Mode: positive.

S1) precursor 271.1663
strong (>30%): 271.166 [C14H19N6+ precursor] 230.140 [C12H16N5+ (C2H3N lost)] 148.087 [C8H10N3+]
medium (5-30%): 124.087 [C6H10N3+] 254.247 189.113 [C10H13N4+ (C4H6N2 lost)] 254.140 [C14H16N5+ (NH3 lost)] 231.123 135.003 172.087 [C10H10N3+ (C4H9N3 lost)] 213.113 [C12H13N4+ (C2H6N2 lost)] 90.977 112.017
weak (<5%): 87.975
The ion is C14H19N6+. Another ion of the same compound would help confirm this. RT 353 s.

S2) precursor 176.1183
strong (>30%): 176.119 [C10H14N3+ precursor]
medium (5-30%): 135.091 [C8H11N2+ (C2H3N lost)] 136.099 [C8H12N2+•] 134.071 [C7H8N3+ (C3H6 lost)] 89.060 148.087 [C8H10N3+ (C2H4 lost)] 107.967 159.091 [C10H11N2+ (NH3 lost)] 134.097 [C9H12N+ (CH2N2 lost)] 153.980 149.083 136.087 [C7H10N3+ (C3H4 lost)]
weak (<5%): 136.853
Tentative composition C10H14N3+. RT 346 s.

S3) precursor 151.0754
strong (>30%): 107.086 [C8H11+ (CO2 lost)]
medium (5-30%): 105.070 [C8H9+ (CH2O2 lost)] 151.075 [C9H11O2+ precursor] 91.055 [C7H7+ (C2H4O2 lost)] 109.065 [C7H9O+ (C2H2O lost)] 133.065 [C9H9O+ (H2O lost)] 108.089
weak (<5%): 95.086 [C7H11+ (C2O2 lost)] 109.102
C9H11O2+; most likely C9H10O2 as [M+H]+. No structure assigned. Class: Benzene and substituted derivatives. RT 615 s.
Structure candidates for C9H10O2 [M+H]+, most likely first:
- 3,4-Dimethylbenzoic acid, Cc1ccc(C(=O)O)cc1C: 12%
- Hydrocinnamic acid, O=C(O)CCc1ccccc1: 9%
- 3,5-dimethylbenzoic acid, Cc1cc(C)cc(C(=O)O)c1: 8%
- 2,3-dimethylbenzoic acid, Cc1cccc(C(=O)O)c1C: 7%
- 2,4-dimethylbenzoic acid, Cc1ccc(C(=O)O)c(C)c1: 5%
- none of these: 59%

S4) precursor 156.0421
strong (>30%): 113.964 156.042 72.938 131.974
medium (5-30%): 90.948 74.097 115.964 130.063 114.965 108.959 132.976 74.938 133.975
Not annotated. RT 447 s.

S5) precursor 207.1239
strong (>30%): 165.113 [C8H13N4+ (C2H2O lost)] 115.964 124.087 [C6H10N3+ (C4H5NO lost)] 166.097 [C8H12N3O+ (C2H3N lost)] 133.975 207.124 [C10H15N4O+ precursor]
medium (5-30%): 83.061 [C4H7N2+] 148.087 [C8H10N3+ (C2H5NO lost)] 190.097 58.066 [C3H8N+] 184.001 165.077 [C7H9N4O+ (C3H6 lost)] 156.990 125.071 [C6H9N2O+ (C4H6N2 lost)]
The ion is C10H15N4O+. RT 345 s.

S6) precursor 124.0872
strong (>30%): 124.087 [C6H10N3+ precursor]
medium (5-30%): 83.061 [C4H7N2+ (C2H3N lost)]
weak (<5%): 107.061 [C6H7N2+ (NH3 lost)] 116.972 102.855 84.045
The ion is C6H10N3+. RT 302 s.

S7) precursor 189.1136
strong (>30%): 189.114 [C10H13N4+ precursor] 148.087 [C8H10N3+ (C2H3N lost)]
medium (5-30%): 172.086 [C10H10N3+ (NH3 lost)] 107.061 [C6H7N2+ (C4H6N2 lost)] 149.070 149.082 [C7H9N4+ (C3H4 lost)]
The ion is C10H13N4+. RT 346 s.

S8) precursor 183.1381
strong (>30%): 99.044 [C5H7O2+ (C6H12 lost)] 118.968 183.138 [C11H19O2+ precursor] 113.964
medium (5-30%): 141.983 131.974 113.060 [C6H9O2+ (C5H10 lost)] 123.117 [C9H15+ (C2H4O2 lost)] 165.127 [C11H17O+ (H2O lost)] 127.075 [C7H11O2+ (C4H8 lost)] 107.086 [C8H11+ (C3H8O2 lost)] 81.071 [C6H9+] 123.080 [C8H11O+ (C3H8O lost)] 95.086 [C7H11+ (C4H8O2 lost)]
C11H19O2+; most likely C11H18O2 as [M+H]+. No structure assigned. RT 624 s.
Structure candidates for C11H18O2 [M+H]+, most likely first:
- 6-(3-hexenyl)tetrahydro-2H-pyran-2-one, CCC=CCCC1CCCC(=O)O1: 34%
- 2-hexyl-3-methyl-2H-furan-5-one, CCCCCCC1OC(=O)C=C1C: 4%
- none of these: 62%

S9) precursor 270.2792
strong (>30%): 270.279 [C17H36NO+ precursor] 158.154 [C9H20NO+] 71.086 [C5H11+]
medium (5-30%): 57.071 [C4H9+]
weak (<5%): 86.015 167.151
C17H36NO+; most likely C17H35NO as [M+H]+. No structure assigned. RT 166 s.
Structure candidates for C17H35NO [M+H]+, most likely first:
- N,N-bis(2-ethylhexyl)formamide, CCCCC(CC)CN(C=O)CC(CC)CCCC: 15%
- N,N-dioctylformamide, CCCCCCCCN(C=O)CCCCCCCC: 6%
- N-octylnonanamide, CCCCCCCCNC(=O)CCCCCCCC: 4%
- none of these: 75%

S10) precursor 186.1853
strong (>30%): 186.185 [C11H24NO+ precursor]
medium (5-30%): 116.107 [C6H14NO+ (C5H10 lost)] 122.964 71.086 [C5H11+] 57.071 [C4H9+] 102.092 [C5H12NO+ (C6H12 lost)] 88.076 [C4H10NO+ (C7H14 lost)] 175.948 115.078
C11H24NO+; most likely C11H23NO as [M+H]+. No structure assigned. RT 147 s.
Structure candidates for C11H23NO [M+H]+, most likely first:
- CCC(C)CNC(=O)C(C)C(C)C (in silico): 15%
- 3-methyl-N-(2-methylbutyl)pentanamide, CCC(C)CNC(=O)CC(C)CC: 6%
- 2,3-dimethyl-N-(3-methylbutyl)butanamide, CC(C)CCNC(=O)C(C)C(C)C: 3%
- N-[(2S)-2-methylbutyl]hexanamide, CCCCCC(=O)NCC(C)CC: 3%
- none of these: 73%

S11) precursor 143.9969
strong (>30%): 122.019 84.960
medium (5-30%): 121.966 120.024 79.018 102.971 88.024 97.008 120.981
Not annotated. RT 607 s.

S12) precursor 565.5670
strong (>30%): 282.279 [C18H36NO+] 310.310 [C20H40NO+]
medium (5-30%): 281.295 [C18H37N2+] 309.326 [C20H41N2+] 327.336 299.304 283.282 311.313
weak (<5%): 565.571 [C36H73N2O2+ precursor]
C36H73N2O2+; most likely C36H72N2O2 as [M+H]+. No structure assigned. Class: Fatty Acyls. RT 219 s.
Structure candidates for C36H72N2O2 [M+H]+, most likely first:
- N-[2-(hexadecanoylamino)ethyl]octadecanamide, CCCCCCCCCCCCCCCCCC(=O)NCCNC(=O)CCCCCCCCCCCCCCC: 58%
- none of these: 42%

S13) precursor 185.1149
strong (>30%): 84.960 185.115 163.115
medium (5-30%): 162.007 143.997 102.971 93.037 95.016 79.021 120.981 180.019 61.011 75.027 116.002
No annotation. RT 603 s.

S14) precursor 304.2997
strong (>30%): 304.300 [C21H38N+ precursor] 91.055 [C7H7+]
medium (5-30%): 212.237 [C14H30N+ (C7H8 lost)] 58.066 [C3H8N+] 265.731 300.059 301.305 97.053
[M]+ of C21H38N: Benzododecinium, CCCCCCCCCCCC[N+](C)(C)Cc1ccccc1, or an isomer much like it. Class: Benzene and substituted derivatives. RT 632 s.
Structure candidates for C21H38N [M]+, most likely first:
- Benzododecinium, CCCCCCCCCCCC[N+](C)(C)Cc1ccccc1: 47%
- none of these: 53%

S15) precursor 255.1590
strong (>30%): 195.138 [C12H19O2+ (C2H4O2 lost)]
medium (5-30%): 109.101 [C8H13+] 151.148 [C11H19+] 57.071 [C4H9+] 139.075 [C8H11O2+] 149.133 [C11H17+] 167.143 [C11H19O+ (C3H4O3 lost)] 196.142 255.159 [C14H23O4+ precursor] 135.081 [C9H11O+] 137.097 [C9H13O+]
weak (<5%): 100.076 193.159 [C13H21O+ (CH2O3 lost)] 95.086 [C7H11+]
The ion is C14H23O4+. RT 619 s.

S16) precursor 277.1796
strong (>30%): 277.179 [C17H25O3+ precursor] 235.169 [C15H23O2+ (C2H2O lost)]
medium (5-30%): 57.071 [C4H9+] 222.750 151.894 102.010
The ion is C17H25O3+. RT 622 s.
Structure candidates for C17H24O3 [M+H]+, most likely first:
- (2,6-ditert-butyl-4-formylphenyl) acetate, CC(=O)Oc1c(C(C)(C)C)cc(C=O)cc1C(C)(C)C: 16%
- [4-(3,5,5-trimethylhexanoyl)phenyl] acetate, CC(=O)Oc1ccc(C(=O)CC(C)CC(C)(C)C)cc1: 5%
- C=C(C)Cc1c(O)cc(C(C)(C)C)c(OC(C)=O)c1C: 5%
- none of these: 74%

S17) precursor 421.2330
strong (>30%): 421.232 [C18H39NaO7P+ precursor] 146.982 [C2H5NaO4P+] 321.144 [C12H27NaO6P+]
medium (5-30%): 221.055 [C6H15NaO5P+] 203.045 [C6H13NaO4P+]
weak (<5%): 141.088 [C6H14NaO2+]
C18H39NaO7P+; most likely C18H39O7P as [M+Na]+. No structure assigned. Class: Organic phosphoric acids and derivatives. RT 154 s.

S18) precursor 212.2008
strong (>30%): 212.201 [C13H26NO+ precursor] 170.190 [C11H24N+ (C2H2O lost)] 97.101 [C7H13+] 83.086 [C6H11+]
medium (5-30%): 60.045 [C2H6NO+] 145.043 69.070 [C5H9+] 55.055 [C4H7+] 129.048 172.087 195.131 153.090 197.111 153.164 [C11H21+ (C2H5NO lost)]
The ion is C13H26NO+. RT 348 s.

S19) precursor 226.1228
strong (>30%): 91.055 [C7H7+]
medium (5-30%): 90.977 226.122 [C15H16NO+ precursor] 148.076 [C9H10NO+ (C6H6 lost)] 92.058 104.916
The ion is C15H16NO+. RT 623 s.

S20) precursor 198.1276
strong (>30%): 91.055 [C7H7+]
medium (5-30%): 156.175 198.128 [C14H16N+ precursor] 181.101 [C14H13+ (NH3 lost)]
weak (<5%): 83.086 [C6H11+] 60.045 92.058
The ion is C14H16N+. Class: Benzene and substituted derivatives. RT 346 s.

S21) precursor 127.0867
strong (>30%): 127.087 [C6H11N2O+ precursor] 59.061 [C2H7N2+ (C4H4O lost)] 85.077 [C4H9N2+ (C2H2O lost)]
medium (5-30%): 69.034 [C4H5O+ (C2H6N2 lost)] 109.076 [C6H9N2+ (H2O lost)] 58.066 [C3H8N+ (C3H3NO lost)] 99.092 [C5H11N2+ (CO lost)] 86.061 [C4H8NO+ (C2H3N lost)] 110.060 [C6H8NO+ (NH3 lost)] 86.097 68.050 [C4H6N+ (C2H5NO lost)] 85.040 [C3H5N2O+ (C3H6 lost)] 118.967
weak (<5%): 57.935
The ion is C6H11N2O+. RT 352 s.

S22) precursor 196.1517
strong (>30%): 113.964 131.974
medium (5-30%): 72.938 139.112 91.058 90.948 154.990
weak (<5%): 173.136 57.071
Not annotated. RT 632 s.

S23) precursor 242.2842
strong (>30%): 242.284 [C16H36N+ precursor]
medium (5-30%): 71.086 [C5H11+] 57.071 [C4H9+]
weak (<5%): 184.889 106.951 138.993 104.038 234.178 74.097 [C4H12N+] 72.943 98.060 107.897 53.052
The ion is C16H36N+. Class: Organonitrogen compounds. RT 349 s.

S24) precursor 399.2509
strong (>30%): 57.071 [C4H9+] 199.073 [C6H16O5P+] 101.096 [C6H13O+] 55.055 [C4H7+] 83.086 [C6H11+] 299.161 [C12H28O6P+]
medium (5-30%): 98.985 [H4O4P+] 143.010 [C2H8O5P+] 59.050 [C3H7O+] 125.000 [C2H6O4P+]
[M+H]+ of C18H39O7P: Tri(butoxyethyl)phosphate, CCCCOCCOP(=O)(OCCOCCCC)OCCOCCCC, or an isomer much like it. Class: Organic phosphoric acids and derivatives. RT 634 s.
Structure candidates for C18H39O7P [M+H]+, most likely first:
- Tri(butoxyethyl)phosphate, CCCCOCCOP(=O)(OCCOCCCC)OCCOCCCC: 48%
- none of these: 52%

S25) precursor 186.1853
strong (>30%): 186.185 [C11H24NO+ precursor]
medium (5-30%): 116.107 [C6H14NO+ (C5H10 lost)] 71.086 [C5H11+] 122.965 88.076 [C4H10NO+ (C7H14 lost)]
weak (<5%): 59.056 116.843 101.123 81.039
C11H24NO+; most likely C11H23NO as [M+H]+. No structure assigned. RT 627 s.
Structure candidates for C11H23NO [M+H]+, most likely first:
- N-[(2S)-2-methylbutyl]hexanamide, CCCCCC(=O)NCC(C)CC: 28%
- N-pentylhexanamide, CCCCCNC(=O)CCCCC: 4%
- CCC(C)CNC(=O)C(C)C(C)C (in silico): 3%
- none of these: 65%

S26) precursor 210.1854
strong (>30%): 210.185 [C13H24NO+ precursor]
medium (5-30%): 126.091 [C7H12NO+ (C6H12 lost)] 140.107 [C8H14NO+ (C5H10 lost)] 186.964 122.096 [C8H12N+ (C5H12O lost)]
weak (<5%): 111.081 [C7H11O+ (C6H13N lost)] 79.073 85.028
The ion is C13H24NO+. RT 617 s.

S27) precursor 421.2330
strong (>30%): 421.232 [C18H39NaO7P+ precursor] 146.982 [C2H5NaO4P+] 321.143 [C12H27NaO6P+]
medium (5-30%): 221.054 [C6H15NaO5P+] 203.045 [C6H13NaO4P+]
weak (<5%): 141.088 [C6H14NaO2+] 322.148
C18H39NaO7P+; most likely C18H39O7P as [M+Na]+. No structure assigned. Class: Organic phosphoric acids and derivatives. RT 634 s.

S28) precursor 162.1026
strong (>30%): 162.102 [C9H12N3+ precursor]
medium (5-30%): 122.084 [C7H10N2+•] 122.071 [C6H8N3+ (C3H4 lost)]
weak (<5%): 135.092 [C8H11N2+ (HCN lost)] 64.956 121.077 [C7H9N2+ (C2H3N lost)] 79.014
The ion is C9H12N3+. RT 344 s.

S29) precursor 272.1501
strong (>30%): 272.150 [C14H18N5O+ precursor] 230.140 [C12H16N5+ (C2H2O lost)]
medium (5-30%): 231.124 [C12H15N4O+ (C2H3N lost)] 148.087 [C8H10N3+] 124.087 [C6H10N3+] 189.113 [C10H13N4+ (C4H5NO lost)] 254.248 149.071 [C8H9N2O+] 254.140 [C14H16N5+ (H2O lost)] 213.114 [C12H13N4+ (C2H5NO lost)]
weak (<5%): 231.143 150.102 [C8H12N3+] 230.118 58.066 [C3H8N+]
The ion is C14H18N5O+. Another ion of the same compound would help confirm this. RT 352 s.

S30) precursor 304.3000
strong (>30%): 304.300 [C21H38N+ precursor] 91.055 [C7H7+]
medium (5-30%): 212.238 [C14H30N+ (C7H8 lost)] 58.066 [C3H8N+]
[M]+ of C21H38N: Benzododecinium, CCCCCCCCCCCC[N+](C)(C)Cc1ccccc1, or an isomer much like it. Class: Benzene and substituted derivatives. RT 152 s.
Structure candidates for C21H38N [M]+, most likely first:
- Benzododecinium, CCCCCCCCCCCC[N+](C)(C)Cc1ccccc1: 48%
- none of these: 52%

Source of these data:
Organism listed for the study: Rattus norvegicus
Mass spectrometer: Q Exactive
Method: wash method
Title: ONR Primary - Stool and Plasma
Repository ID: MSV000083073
